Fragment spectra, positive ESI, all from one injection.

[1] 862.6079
262.2525=75 (C18H32N+); 264.2684=52 (C18H34N+); 559.5177=41; 584.5822=54 (C37H78NOS+); 602.5853=206 (C40H76NO2+);
620.5997=51 (C40H78NO3+); 677.5486=557 (C45H73O4+); 759.4321=42; 764.6409=999 (C46H86NO7+); 782.6506=300 (C46H88NO8+);
802.4678=161
Lipid SHexCer 40:2;O2 (C46H87NO11S, [M+H]+); chains and positions are not fixed. Eluted at 377 s.

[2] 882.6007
184.0726=105; 605.5477=560 (C39H73O4+); 865.5800=75 (C45H86O13P+); 882.5991=999 (C45H89NO13P+ precursor)
phosphatidylinositol; PI 36:1; C45H85O13P; [M+NH4]+. Only the total of carbons and double bonds is known. Eluted at 379 s.

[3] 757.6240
184.0722=266 (C5H15NO4P+); 603.5327=17; 739.5950=23; 757.6213=999 (C43H86N2O6P+ precursor)
Level 3: SM 38:2;O2 | C43H85N2O6P | [M+H]+. Only the total of carbons and double bonds is known. Eluted at 392 s.

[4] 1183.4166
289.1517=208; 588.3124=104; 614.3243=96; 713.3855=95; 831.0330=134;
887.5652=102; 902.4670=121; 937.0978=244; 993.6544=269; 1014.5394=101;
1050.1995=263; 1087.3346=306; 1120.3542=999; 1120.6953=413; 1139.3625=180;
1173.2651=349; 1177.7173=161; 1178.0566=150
Unknown. Eluted at 424 s.

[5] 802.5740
184.0725=25 (C5H15NO4P+); 390.2756=130 (C20H41NO4P+); 413.3026=275; 522.3547=16; 536.3145=25 (C29H47NO6P+);
661.5515=120; 744.5862=104; 802.5742=999 (C47H81NO7P+ precursor)
Ion formula C47H81NO7P+; adduct and structure open. Class: Glycerophospholipids. Eluted at 429 s.

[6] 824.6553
184.0724=725 (C5H15NO4P+); 389.3051=43 (C25H41O3+); 626.5892=86 (C42H76NO2+); 627.5995=43; 644.5956=640 (C42H78NO3+);
645.5486=112; 662.6047=999 (C42H80NO4+); 765.4925=67; 789.6375=158 (C48H88NO5P+•); 806.6555=258;
807.6484=123 (C48H90NO6P+•)
Level 3: PC O-40:4 | C48H90NO7P | [M+H]+. Eluted at 429 s.

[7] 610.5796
252.2667=72; 264.2679=308 (C18H34N+); 562.5600=74; 574.5533=232; 592.5638=999 (C38H74NO3+);
610.5752=224 (C38H76NO4+ precursor)
[M+H]+ of C38H75NO4. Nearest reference: Cer 38:1;O3; the fit is partial. Only the total of carbons and double bonds is known. Compound class: ceramide. Eluted at 433 s.

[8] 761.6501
184.0735=999 (C5H15NO4P+); 185.0764=66; 313.2749=127; 314.2777=94; 563.5400=64 (C37H71O3+);
564.5436=307; 581.5492=54; 582.5526=242
[M+H]+ of SM 38:0;O2, C43H89N2O6P (rule-based lipid annotation). Only the total of carbons and double bonds is known. Eluted at 451 s.

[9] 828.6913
264.2664=40; 628.6016=33; 630.6174=106 (C42H80NO2+); 647.6174=96; 648.6209=477 (C46H80O+•);
664.6285=55; 665.6302=145; 666.6297=771 (C46H82O2+•); 770.5983=37; 793.6614=143;
810.6793=120 (C48H92NO8+); 811.6729=141; 828.6807=999
Ion C48H94NO9+, likely [M+H]+ of C48H93NO9; structure open. Class: Sphingolipids. Eluted at 452 s.

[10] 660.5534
203.1793=51 (C15H23+); 269.2272=88 (C20H29+); 287.2390=132; 339.2874=762 (C21H39O3+); 361.2762=160 (C26H35N+•);
625.5212=275 (C41H69O4+); 643.5317=378 (C41H71O5+); 660.5538=999 (C41H74NO5+ precursor)
Ion formula C41H74NO5+; adduct and structure open. Class: Glycerolipids. Eluted at 461 s.

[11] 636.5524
313.2736=122 (C19H37O3+); 337.2727=189 (C21H37O3+); 339.2895=240 (C21H39O3+); 363.2893=122 (C23H39O3+); 601.5164=999 (C39H69O4+);
619.5301=219 (C39H71O5+); 636.5542=583 (C39H74NO5+ precursor)
diacylglycerol; DG 36:3; C39H70O5; [M+NH4]+. Only the total of carbons and double bonds is known. Eluted at 466 s.

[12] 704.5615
184.0722=24 (C5H15NO4P+); 285.2429=16 (C17H33O3+); 294.3119=20; 307.2985=17 (C21H39O+); 313.2740=361 (C19H37O3+);
341.3004=20; 392.2918=207 (C20H43NO4P+); 436.2741=22; 563.5385=137 (C37H71O3+); 686.5473=16 (C39H77NO6P+);
704.5592=999 (C39H79NO7P+ precursor)
Ion formula C39H79NO7P+; adduct and structure open. Class: Glycerophospholipids. Eluted at 466 s.

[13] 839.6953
184.0727=180 (C5H15NO4P+); 804.6664=8 (C49H91NO5P+); 822.6827=12; 839.6944=999 (C49H96N2O6P+ precursor)
Lipid: SM 44:3;O2 (C49H95N2O6P, [M+H]+). Eluted at 467 s.

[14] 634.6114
252.2648=43; 264.2700=211 (C18H34N+); 282.2748=33; 370.3653=11 (C23H48NO2+); 604.5982=47;
604.6221=21; 616.6006=165 (C41H78NO2+); 634.6088=999 (C41H80NO3+ precursor)
Ion formula C41H80NO3+; adduct and structure open. Class: Sphingolipids. Eluted at 481 s.

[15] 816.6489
124.9999=74 (C2H6O4P+); 184.0729=999 (C5H15NO4P+); 185.0751=283; 798.6805=109; 814.0725=176
[M+H]+ of PC 38:1, C46H90NO8P (rule-based lipid annotation). Only the total of carbons and double bonds is known. Eluted at 482 s.

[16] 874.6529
184.0731=88 (C5H15NO4P+); 689.6423=393 (C45H85O4+); 816.6461=999 (C46H91NO8P+)
Ion C48H93NO10P+, likely [M+H]+ of C48H92NO10P; structure open. Class: Glycerophospholipids. Eluted at 485 s.

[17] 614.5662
264.2677=295 (C18H34N+); 313.2741=276 (C19H37O3+); 341.3055=281 (C21H41O3+); 579.5324=999 (C37H71O4+); 614.5724=245 (C37H76NO5+ precursor)
Ion formula C37H76NO5+; adduct and structure open. Class: Glycerolipids. Eluted at 506 s.

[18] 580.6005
268.3005=209 (C18H38N+); 286.3103=36 (C18H40NO+); 312.3251=79 (C20H42NO+); 562.5911=203 (C38H76NO+); 580.5997=999 (C38H78NO2+ precursor)
Ion C38H78NO2+, likely [M+H]+ of C38H77NO2; structure open. Eluted at 511 s.
Structure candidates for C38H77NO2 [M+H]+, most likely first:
  N-[(2S,3R)-3-hydroxyoctadecan-2-yl]icosanamide, CCCCCCCCCCCCCCCCCCCC(=O)NC(C)C(O)CCCCCCCCCCCCCCC (0.29)
  N-(1-hydroxyoctadecan-2-yl)icosanamide, CCCCCCCCCCCCCCCCCCCC(=O)NC(CO)CCCCCCCCCCCCCCCC (0.10)
  something else (0.61)

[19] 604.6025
252.2660=48; 264.2675=304 (C18H34N+); 282.2788=28 (C18H36NO+); 574.5885=12 (C39H76NO+); 586.5745=32;
586.5973=57; 604.6002=999 (C40H78NO2+ precursor)
Cer 18:1;O2/22:0, C40H79NO3, [M+H-H2O]+; ceramide by its class-specific fragments. Double-bond positions are not determined. Eluted at 511 s.

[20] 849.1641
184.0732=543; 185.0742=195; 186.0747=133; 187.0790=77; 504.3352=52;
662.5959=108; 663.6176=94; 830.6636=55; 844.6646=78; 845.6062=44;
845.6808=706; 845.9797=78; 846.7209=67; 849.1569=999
Unknown. Eluted at 515 s.

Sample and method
Source: Mus musculus
Study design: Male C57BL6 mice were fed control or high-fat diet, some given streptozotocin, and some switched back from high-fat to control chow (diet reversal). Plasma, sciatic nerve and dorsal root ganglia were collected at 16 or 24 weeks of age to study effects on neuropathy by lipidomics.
Strain: C57BL/6
Time: 16 weeks of age
Treatment: control diet
Material: sciatic nerve
Project: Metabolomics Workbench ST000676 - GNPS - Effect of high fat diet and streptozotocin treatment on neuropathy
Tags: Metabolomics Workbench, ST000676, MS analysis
